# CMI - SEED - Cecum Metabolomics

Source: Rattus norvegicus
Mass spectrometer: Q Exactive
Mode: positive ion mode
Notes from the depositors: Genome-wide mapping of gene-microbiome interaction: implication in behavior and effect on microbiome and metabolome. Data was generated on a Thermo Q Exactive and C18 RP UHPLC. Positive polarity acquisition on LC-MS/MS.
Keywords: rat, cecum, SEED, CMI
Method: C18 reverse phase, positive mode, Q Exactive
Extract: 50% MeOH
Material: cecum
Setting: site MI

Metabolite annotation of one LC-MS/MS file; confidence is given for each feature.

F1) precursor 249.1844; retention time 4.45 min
mz=67.0545 | rel_int=143 | label=C5H7+,
mz=79.0543 | rel_int=233 | label=C6H7+,
mz=81.0699 | rel_int=57 | label=C6H9+,
mz=91.0541 | rel_int=92 | label=C7H7+,
mz=93.0698 | rel_int=265 | label=C7H9+,
mz=95.0853 | rel_int=103 | label=C7H11+,
mz=107.0853 | rel_int=290 | label=C8H11+,
mz=109.1014 | rel_int=57 | label=C8H13+,
mz=119.0852 | rel_int=59 | label=C9H11+,
mz=121.1009 | rel_int=864 | label=C9H13+,
mz=123.0438 | rel_int=62 | label=C7H7O2+,
mz=131.0851 | rel_int=60 | label=C10H11+,
mz=133.1013 | rel_int=127 | label=C10H13+,
mz=135.1166 | rel_int=412 | label=C10H15+,
mz=137.0956 | rel_int=113 | label=C9H13O+,
mz=203.1807 | rel_int=70,
mz=231.1736 | rel_int=109 | label=C16H23O+,
mz=249.1838 | rel_int=999 | label=C16H25O2+ (precursor)
Call: Composition C16H25O2+; not identified further. Confidence 1.00.

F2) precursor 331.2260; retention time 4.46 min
mz=67.0545 | rel_int=50 | label=C5H7+,
mz=81.0699 | rel_int=122 | label=C6H9+,
mz=93.0697 | rel_int=109 | label=C7H9+,
mz=95.0854 | rel_int=140 | label=C7H11+,
mz=105.0697 | rel_int=57 | label=C8H9+,
mz=107.0851 | rel_int=66 | label=C8H11+,
mz=123.0805 | rel_int=130 | label=C8H11O+,
mz=133.1009 | rel_int=147 | label=C10H13+,
mz=135.1164 | rel_int=55 | label=C10H15+,
mz=145.1009 | rel_int=109 | label=C11H13+,
mz=147.1169 | rel_int=51 | label=C11H15+,
mz=159.1173 | rel_int=100 | label=C12H15+,
mz=161.1321 | rel_int=50 | label=C12H17+,
mz=185.1318 | rel_int=59 | label=C14H17+,
mz=267.2110 | rel_int=41 | label=C20H27+,
mz=295.2038 | rel_int=140,
mz=313.2161 | rel_int=122 | label=C21H29O2+,
mz=331.2258 | rel_int=999 | label=C21H31O3+ (precursor)
Call: Composition C21H31O3+; not identified further. Class: Steroids and steroid derivatives. Confidence 1.00.
Chance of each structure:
CC(=O)C1(O)CCC2C3CCC4CC(O)CCC4(C)C3C(=O)CC21C as [M+H-H2O]+ 0.15
CC12CCC3C4CCC(=O)CC4CCC3C1CCC21CCC(=O)O1 as [M+H]+ 0.15
CC12CC(=O)C3C(CCC4CC=CCC43C)C1CCC2C(=O)CO as [M+H]+ 0.05
CC(=O)C12OC1CC1C3CCC4CC(=O)CCC4(C)C3CCC12C as [M+H]+ 0.04
none of these 0.61

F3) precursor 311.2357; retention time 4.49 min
mz=81.0697 | rel_int=47 | label=C6H9+,
mz=95.0854 | rel_int=47 | label=C7H11+,
mz=111.0789 | rel_int=55,
mz=145.1002 | rel_int=54 | label=C11H13+,
mz=147.1165 | rel_int=107 | label=C11H15+,
mz=159.1175 | rel_int=64 | label=C12H15+,
mz=185.1326 | rel_int=50 | label=C14H17+,
mz=201.1637 | rel_int=153 | label=C15H21+,
mz=217.1586 | rel_int=93 | label=C15H21O+,
mz=241.1951 | rel_int=89 | label=C18H25+,
mz=253.1949 | rel_int=274 | label=C19H25+,
mz=283.2391 | rel_int=73,
mz=293.2267 | rel_int=336 | label=C22H29+,
mz=311.2360 | rel_int=999 | label=C22H31O+ (precursor)
Call: Composition C22H31O+; not identified further. Confidence 0.99.

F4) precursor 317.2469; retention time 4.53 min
mz=81.0698 | rel_int=315 | label=C6H9+,
mz=93.0698 | rel_int=257 | label=C7H9+,
mz=95.0854 | rel_int=585 | label=C7H11+,
mz=107.0853 | rel_int=429 | label=C8H11+,
mz=109.1009 | rel_int=285 | label=C8H13+,
mz=119.0852 | rel_int=195 | label=C9H11+,
mz=121.1011 | rel_int=396 | label=C9H13+,
mz=123.1167 | rel_int=199 | label=C9H15+,
mz=133.1011 | rel_int=233 | label=C10H13+,
mz=135.1167 | rel_int=328 | label=C10H15+,
mz=147.1164 | rel_int=288 | label=C11H15+,
mz=149.1323 | rel_int=463 | label=C11H17+,
mz=163.1476 | rel_int=313 | label=C12H19+,
mz=175.1480 | rel_int=218 | label=C13H19+,
mz=177.1635 | rel_int=208 | label=C13H21+,
mz=189.1636 | rel_int=260 | label=C14H21+,
mz=257.2261 | rel_int=264 | label=C19H29+,
mz=317.2470 | rel_int=999 | label=C21H33O2+ (precursor)
Call: Composition C21H33O2+; not identified further. Confidence 1.00.

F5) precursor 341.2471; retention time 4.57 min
mz=66.0409 | rel_int=31,
mz=81.0703 | rel_int=41 | label=C6H9+,
mz=93.0697 | rel_int=42 | label=C7H9+,
mz=95.0855 | rel_int=53 | label=C7H11+,
mz=119.0855 | rel_int=69 | label=C9H11+,
mz=133.1013 | rel_int=49 | label=C10H13+,
mz=145.1010 | rel_int=43 | label=C11H13+,
mz=159.1163 | rel_int=89 | label=C12H15+,
mz=167.9096 | rel_int=35,
mz=171.1164 | rel_int=170 | label=C13H15+,
mz=185.1321 | rel_int=50 | label=C14H17+,
mz=213.1273 | rel_int=57 | label=C15H17O+,
mz=213.1636 | rel_int=133 | label=C16H21+,
mz=231.1380 | rel_int=42 | label=C15H19O2+,
mz=281.2273 | rel_int=81,
mz=323.2375 | rel_int=71,
mz=341.2469 | rel_int=999 | label=C23H33O2+ (precursor)
Call: Composition C23H33O2+; not identified further. Confidence 1.00.

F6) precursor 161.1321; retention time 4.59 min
mz=55.0547 | rel_int=32 | label=C4H7+,
mz=67.0544 | rel_int=43 | label=C5H7+,
mz=68.0784 | rel_int=20,
mz=69.0701 | rel_int=53 | label=C5H9+,
mz=79.0542 | rel_int=26 | label=C6H7+,
mz=81.0699 | rel_int=179 | label=C6H9+,
mz=84.9595 | rel_int=33,
mz=91.0542 | rel_int=151 | label=C7H7+,
mz=93.0698 | rel_int=122 | label=C7H9+,
mz=95.0854 | rel_int=29 | label=C7H11+,
mz=105.0697 | rel_int=448 | label=C8H9+,
mz=107.0855 | rel_int=22 | label=C8H11+,
mz=119.0852 | rel_int=489 | label=C9H11+,
mz=120.0888 | rel_int=31,
mz=133.1009 | rel_int=329 | label=C10H13+,
mz=161.1322 | rel_int=999 | label=C12H17+ (precursor)
Call: Composition C12H17+; not identified further. Confidence 0.99.

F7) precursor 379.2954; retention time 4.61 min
mz=67.0545 | rel_int=76 | label=C5H7+,
mz=72.0810 | rel_int=501 | label=C4H10N+,
mz=81.0700 | rel_int=84 | label=C6H9+,
mz=95.0852 | rel_int=58 | label=C7H11+,
mz=123.1163 | rel_int=92 | label=C9H15+,
mz=135.0799 | rel_int=65 | label=C9H11O+,
mz=147.0806 | rel_int=81 | label=C10H11O+,
mz=154.0168 | rel_int=51,
mz=163.0753 | rel_int=52 | label=C10H11O2+,
mz=175.0751 | rel_int=59 | label=C11H11O2+,
mz=245.1900 | rel_int=93 | label=C17H25O+,
mz=273.1832 | rel_int=103,
mz=290.2094 | rel_int=84,
mz=344.2573 | rel_int=518 | label=C22H34NO2+,
mz=361.2844 | rel_int=999 | label=C22H37N2O2+,
mz=362.2862 | rel_int=64,
mz=372.7209 | rel_int=51,
mz=379.2946 | rel_int=271 | label=C22H39N2O3+ (precursor)
Call: Likely formula C22H38N2O3 ([M+H]+, ion C22H39N2O3+). Confidence 0.89.

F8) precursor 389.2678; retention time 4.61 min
mz=95.0855 | rel_int=219 | label=C7H11+,
mz=145.1011 | rel_int=134 | label=C11H13+,
mz=199.1479 | rel_int=162 | label=C15H19+,
mz=209.1322 | rel_int=149 | label=C16H17+,
mz=225.1641 | rel_int=129 | label=C17H21+,
mz=227.1431 | rel_int=156 | label=C16H19O+,
mz=235.1483 | rel_int=164,
mz=245.1526 | rel_int=236 | label=C16H21O2+,
mz=253.1582 | rel_int=148,
mz=271.1684 | rel_int=249 | label=C18H23O2+,
mz=317.2260 | rel_int=294 | label=C24H29+,
mz=335.2361 | rel_int=865 | label=C24H31O+,
mz=336.2397 | rel_int=132,
mz=353.2475 | rel_int=999 | label=C24H33O2+,
mz=354.2521 | rel_int=167,
mz=371.2577 | rel_int=414 | label=C24H35O3+,
mz=372.2613 | rel_int=128,
mz=389.2682 | rel_int=231 | label=C24H37O4+ (precursor)
Call: Composition C24H37O4+; not identified further. Class: Steroids and steroid derivatives. Confidence 1.00.

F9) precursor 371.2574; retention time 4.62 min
mz=93.0697 | rel_int=109 | label=C7H9+,
mz=105.0695 | rel_int=89 | label=C8H9+,
mz=107.0852 | rel_int=97 | label=C8H11+,
mz=143.0853 | rel_int=81 | label=C11H11+,
mz=145.1007 | rel_int=86 | label=C11H13+,
mz=157.1010 | rel_int=92 | label=C12H13+,
mz=159.1168 | rel_int=96 | label=C12H15+,
mz=197.1316 | rel_int=114 | label=C15H17+,
mz=209.1323 | rel_int=88 | label=C16H17+,
mz=211.1481 | rel_int=135 | label=C16H19+,
mz=223.1482 | rel_int=77 | label=C17H19+,
mz=225.1642 | rel_int=85 | label=C17H21+,
mz=227.1430 | rel_int=135 | label=C16H19O+,
mz=317.2257 | rel_int=223 | label=C24H29+,
mz=335.2364 | rel_int=566 | label=C24H31O+,
mz=353.2472 | rel_int=999 | label=C24H33O2+,
mz=354.2509 | rel_int=105,
mz=371.2575 | rel_int=963 | label=C24H35O3+ (precursor)
Call: Composition C24H35O3+; not identified further. Confidence 1.00.

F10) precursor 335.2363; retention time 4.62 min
mz=85.0648 | rel_int=47 | label=C5H9O+,
mz=93.0696 | rel_int=38 | label=C7H9+,
mz=95.0854 | rel_int=37 | label=C7H11+,
mz=105.0698 | rel_int=42 | label=C8H9+,
mz=119.0853 | rel_int=43 | label=C9H11+,
mz=157.1011 | rel_int=45 | label=C12H13+,
mz=197.1322 | rel_int=37 | label=C15H17+,
mz=199.1478 | rel_int=52 | label=C15H19+,
mz=209.1322 | rel_int=745 | label=C16H17+,
mz=211.1482 | rel_int=52 | label=C16H19+,
mz=223.1480 | rel_int=94 | label=C17H19+,
mz=227.1427 | rel_int=372 | label=C16H19O+,
mz=235.1480 | rel_int=209 | label=C18H19+,
mz=253.1582 | rel_int=187 | label=C18H21O+,
mz=261.1615 | rel_int=65,
mz=317.2252 | rel_int=570 | label=C24H29+,
mz=318.2310 | rel_int=39,
mz=335.2367 | rel_int=999 | label=C24H31O+ (precursor)
Call: Tentative composition C24H31O+. May be an in-source fragment. Confidence 0.85.

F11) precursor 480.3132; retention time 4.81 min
mz=75.0265 | rel_int=999 | label=C3H7S+,
mz=92.0526 | rel_int=224 | label=C3H10NS+,
mz=151.1379 | rel_int=33,
mz=159.1169 | rel_int=41 | label=C12H15+,
mz=191.8642 | rel_int=37,
mz=209.1325 | rel_int=127 | label=C16H17+,
mz=219.1836 | rel_int=33,
mz=227.1432 | rel_int=66 | label=C16H19O+,
mz=249.1650 | rel_int=45,
mz=275.9529 | rel_int=40,
mz=317.2269 | rel_int=132 | label=C24H29+,
mz=335.2368 | rel_int=312 | label=C24H31O+,
mz=353.2472 | rel_int=130 | label=C24H33O2+,
mz=426.2820 | rel_int=55 | label=C27H40NOS+,
mz=444.2918 | rel_int=173 | label=C27H42NO2S+,
mz=462.3022 | rel_int=206 | label=C27H44NO3S+
Call: Composition C27H46NO4S+; not identified further. Confidence 1.00.

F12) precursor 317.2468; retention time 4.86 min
mz=81.0699 | rel_int=430 | label=C6H9+,
mz=93.0698 | rel_int=300 | label=C7H9+,
mz=95.0854 | rel_int=725 | label=C7H11+,
mz=107.0853 | rel_int=582 | label=C8H11+,
mz=109.1010 | rel_int=425 | label=C8H13+,
mz=119.0852 | rel_int=266 | label=C9H11+,
mz=121.1010 | rel_int=416 | label=C9H13+,
mz=133.1008 | rel_int=306 | label=C10H13+,
mz=135.1165 | rel_int=421 | label=C10H15+,
mz=147.1165 | rel_int=374 | label=C11H15+,
mz=149.1322 | rel_int=696 | label=C11H17+,
mz=161.1321 | rel_int=303 | label=C12H17+,
mz=163.1479 | rel_int=426 | label=C12H19+,
mz=175.1479 | rel_int=264 | label=C13H19+,
mz=177.1633 | rel_int=319 | label=C13H21+,
mz=189.1634 | rel_int=299 | label=C14H21+,
mz=257.2257 | rel_int=418,
mz=317.2466 | rel_int=999 | label=C21H33O2+ (precursor)
Call: Level 3: related to the [M+H-H2O]+ ion of Lithocholic acid, CC(CCC(=O)O)C1CCC2C3CCC4CC(O)CCC4(C)C3CCC12C, with -C3H6 (-42.0470 Da). Ion formula C21H33O2+. The scaffold is a hypothesis.

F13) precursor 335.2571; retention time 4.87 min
mz=81.0700 | rel_int=403 | label=C6H9+,
mz=93.0697 | rel_int=295 | label=C7H9+,
mz=95.0853 | rel_int=999 | label=C7H11+,
mz=107.0853 | rel_int=573 | label=C8H11+,
mz=109.1010 | rel_int=488 | label=C8H13+,
mz=121.1010 | rel_int=519 | label=C9H13+,
mz=123.1165 | rel_int=334 | label=C9H15+,
mz=135.1164 | rel_int=489 | label=C10H15+,
mz=147.1166 | rel_int=300 | label=C11H15+,
mz=149.1322 | rel_int=871 | label=C11H17+,
mz=161.1323 | rel_int=230 | label=C12H17+,
mz=163.1480 | rel_int=408 | label=C12H19+,
mz=167.1065 | rel_int=244 | label=C10H15O2+,
mz=177.1638 | rel_int=310 | label=C13H21+,
mz=189.1631 | rel_int=236 | label=C14H21+,
mz=231.2111 | rel_int=176 | label=C17H27+,
mz=257.2249 | rel_int=223,
mz=317.2473 | rel_int=310 | label=C21H33O2+
Call: Composition C21H35O3+; not identified further. Confidence 1.00.

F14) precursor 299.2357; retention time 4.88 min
mz=85.0649 | rel_int=111 | label=C5H9O+,
mz=95.0857 | rel_int=135 | label=C7H11+,
mz=109.1013 | rel_int=138 | label=C8H13+,
mz=121.1010 | rel_int=59 | label=C9H13+,
mz=123.1166 | rel_int=72 | label=C9H15+,
mz=133.1017 | rel_int=129 | label=C10H13+,
mz=145.1012 | rel_int=76 | label=C11H13+,
mz=147.1168 | rel_int=116 | label=C11H15+,
mz=159.1174 | rel_int=134 | label=C12H15+,
mz=161.1322 | rel_int=60 | label=C12H17+,
mz=173.1328 | rel_int=127 | label=C13H17+,
mz=185.1323 | rel_int=52 | label=C14H17+,
mz=187.1483 | rel_int=124 | label=C14H19+,
mz=211.1490 | rel_int=60,
mz=225.1649 | rel_int=70,
mz=255.2115 | rel_int=197,
mz=281.2252 | rel_int=362 | label=C21H29+,
mz=299.2361 | rel_int=999 | label=C21H31O+ (precursor)
Call: Composition C21H31O+; not identified further. Confidence 1.00.
Chance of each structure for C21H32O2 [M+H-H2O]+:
5beta-pregnan-3,20-dione, CC(=O)C1CCC2C3CCC4CC(=O)CCC4(C)C3CCC12C 0.21
CC(=O)C1CCC2C3CC=C4CCCCC4(C)C3C(O)CC12C 0.07
CC(=O)C1CCC2C3CCC4CC=CCC4(C)C3CC(O)C12C (in silico) 0.03
none of these 0.69

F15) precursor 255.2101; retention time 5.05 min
mz=95.0854 | rel_int=40 | label=C7H11+,
mz=105.0698 | rel_int=31 | label=C8H9+,
mz=109.1011 | rel_int=90 | label=C8H13+,
mz=119.0853 | rel_int=43 | label=C9H11+,
mz=121.1007 | rel_int=32 | label=C9H13+,
mz=131.0851 | rel_int=26 | label=C10H11+,
mz=133.1013 | rel_int=29 | label=C10H13+,
mz=143.0850 | rel_int=32 | label=C11H11+,
mz=145.1009 | rel_int=90 | label=C11H13+,
mz=147.1164 | rel_int=82 | label=C11H15+,
mz=157.1011 | rel_int=30 | label=C12H13+,
mz=159.1167 | rel_int=41 | label=C12H15+,
mz=161.1322 | rel_int=25 | label=C12H17+,
mz=171.1169 | rel_int=41 | label=C13H15+,
mz=185.1320 | rel_int=162 | label=C14H17+,
mz=199.1478 | rel_int=156 | label=C15H19+,
mz=213.1634 | rel_int=29 | label=C16H21+,
mz=255.2102 | rel_int=999 | label=C19H27+ (precursor)
Call: Composition C19H27+; not identified further. Confidence 0.96.

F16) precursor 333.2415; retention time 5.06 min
mz=81.0699 | rel_int=205 | label=C6H9+,
mz=85.0648 | rel_int=294 | label=C5H9O+,
mz=95.0854 | rel_int=507 | label=C7H11+,
mz=105.0697 | rel_int=195 | label=C8H9+,
mz=107.0854 | rel_int=515 | label=C8H11+,
mz=109.1010 | rel_int=385 | label=C8H13+,
mz=119.0854 | rel_int=294 | label=C9H11+,
mz=121.1010 | rel_int=320 | label=C9H13+,
mz=133.1011 | rel_int=278 | label=C10H13+,
mz=135.1165 | rel_int=245 | label=C10H15+,
mz=147.1165 | rel_int=956 | label=C11H15+,
mz=161.1324 | rel_int=254 | label=C12H17+,
mz=175.1476 | rel_int=191 | label=C13H19+,
mz=255.2104 | rel_int=374 | label=C19H27+,
mz=273.2209 | rel_int=283 | label=C19H29O+,
mz=297.2202 | rel_int=487 | label=C21H29O+,
mz=315.2312 | rel_int=999 | label=C21H31O2+,
mz=333.2411 | rel_int=305 | label=C21H33O3+ (precursor)
Call: Likely formula C21H32O3 ([M+H]+, ion C21H33O3+). Confidence 0.87.
Chance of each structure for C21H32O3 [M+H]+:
Alfaxalone, CC(=O)C1CCC2C3CCC4CC(O)CCC4(C)C3C(=O)CC12C 0.24
CC(=O)C1CCC2C3CCC4CCC(O)CC4(C)C3C(=O)CC12C 0.06
CC(=O)C1CCC2C3CCC4CCCC(O)C4(C)C3C(=O)CC12C 0.05
CC(=O)C1CCC2C3CCC4CC(O)C(=O)CC4(C)C3CCC12C 0.05
CC(=O)C1CCC2(C)C(CCC3C4CCC(=O)OC4(C)CCC32)C1 (in silico) 0.03
none of these 0.57

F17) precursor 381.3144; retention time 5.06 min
mz=81.0699 | rel_int=118 | label=C6H9+,
mz=93.0700 | rel_int=87 | label=C7H9+,
mz=95.0259 | rel_int=79,
mz=105.0697 | rel_int=123 | label=C8H9+,
mz=107.0855 | rel_int=117 | label=C8H11+,
mz=119.0855 | rel_int=123 | label=C9H11+,
mz=133.1012 | rel_int=114 | label=C10H13+,
mz=145.1009 | rel_int=154 | label=C11H13+,
mz=147.1161 | rel_int=89 | label=C11H15+,
mz=159.1170 | rel_int=136 | label=C12H15+,
mz=165.8078 | rel_int=77,
mz=173.1310 | rel_int=92,
mz=199.1477 | rel_int=111 | label=C15H19+,
mz=211.0822 | rel_int=84,
mz=253.1945 | rel_int=125 | label=C19H25+,
mz=381.3148 | rel_int=999 | label=C27H41O+ (precursor)
Call: Composition C27H41O+; not identified further. Confidence 0.97.

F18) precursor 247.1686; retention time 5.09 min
mz=81.0699 | rel_int=213 | label=C6H9+,
mz=93.0696 | rel_int=121 | label=C7H9+,
mz=95.0853 | rel_int=181 | label=C7H11+,
mz=101.0596 | rel_int=175 | label=C5H9O2+,
mz=105.0698 | rel_int=445 | label=C8H9+,
mz=107.0854 | rel_int=116 | label=C8H11+,
mz=119.0854 | rel_int=477 | label=C9H11+,
mz=131.0853 | rel_int=125 | label=C10H11+,
mz=133.1008 | rel_int=217 | label=C10H13+,
mz=145.1008 | rel_int=206 | label=C11H13+,
mz=147.1168 | rel_int=427 | label=C11H15+,
mz=159.1168 | rel_int=128 | label=C12H15+,
mz=169.1008 | rel_int=172 | label=C13H13+,
mz=185.1323 | rel_int=93 | label=C14H17+,
mz=187.1478 | rel_int=550 | label=C14H19+,
mz=211.1475 | rel_int=291 | label=C16H19+,
mz=229.1585 | rel_int=125 | label=C16H21O+,
mz=247.1686 | rel_int=999 | label=C16H23O2+ (precursor)
Call: Composition C16H23O2+; not identified further. Confidence 1.00.

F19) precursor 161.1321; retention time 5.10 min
mz=55.0546 | rel_int=27 | label=C4H7+,
mz=67.0544 | rel_int=82 | label=C5H7+,
mz=69.0699 | rel_int=49 | label=C5H9+,
mz=79.0543 | rel_int=62 | label=C6H7+,
mz=81.0698 | rel_int=183 | label=C6H9+,
mz=91.0540 | rel_int=184 | label=C7H7+,
mz=93.0697 | rel_int=124 | label=C7H9+,
mz=95.0853 | rel_int=69 | label=C7H11+,
mz=105.0697 | rel_int=569 | label=C8H9+,
mz=106.0730 | rel_int=29,
mz=107.0854 | rel_int=49 | label=C8H11+,
mz=117.0697 | rel_int=19,
mz=119.0853 | rel_int=554 | label=C9H11+,
mz=119.9567 | rel_int=18,
mz=120.0882 | rel_int=20,
mz=133.1009 | rel_int=345 | label=C10H13+,
mz=134.1044 | rel_int=23,
mz=161.1322 | rel_int=999 | label=C12H17+ (precursor)
Call: Composition C12H17+; not identified further. Confidence 0.99.

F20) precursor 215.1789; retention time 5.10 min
mz=81.0699 | rel_int=61 | label=C6H9+,
mz=91.0541 | rel_int=34 | label=C7H7+,
mz=93.0697 | rel_int=41 | label=C7H9+,
mz=95.0853 | rel_int=82 | label=C7H11+,
mz=105.0697 | rel_int=103 | label=C8H9+,
mz=107.0853 | rel_int=96 | label=C8H11+,
mz=109.1008 | rel_int=35 | label=C8H13+,
mz=119.0854 | rel_int=116 | label=C9H11+,
mz=121.1010 | rel_int=106 | label=C9H13+,
mz=131.0852 | rel_int=57 | label=C10H11+,
mz=133.1009 | rel_int=166 | label=C10H13+,
mz=135.1166 | rel_int=41 | label=C10H15+,
mz=145.1010 | rel_int=114 | label=C11H13+,
mz=147.1171 | rel_int=39 | label=C11H15+,
mz=159.1166 | rel_int=155 | label=C12H15+,
mz=173.1322 | rel_int=87 | label=C13H17+,
mz=187.1478 | rel_int=34 | label=C14H19+,
mz=215.1791 | rel_int=999 | label=C16H23+ (precursor)
Call: Composition C16H23+; not identified further. Confidence 1.00.
